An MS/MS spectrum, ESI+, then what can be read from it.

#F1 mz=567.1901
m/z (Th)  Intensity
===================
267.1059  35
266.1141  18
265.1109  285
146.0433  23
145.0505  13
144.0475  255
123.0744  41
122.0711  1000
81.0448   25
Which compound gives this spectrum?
No confident match or formula. RT = 5.6 min

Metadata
Instrument: Thermo Fusion
Run details: material: metabolite standards; method: positive ion mode; run type: standard
Study: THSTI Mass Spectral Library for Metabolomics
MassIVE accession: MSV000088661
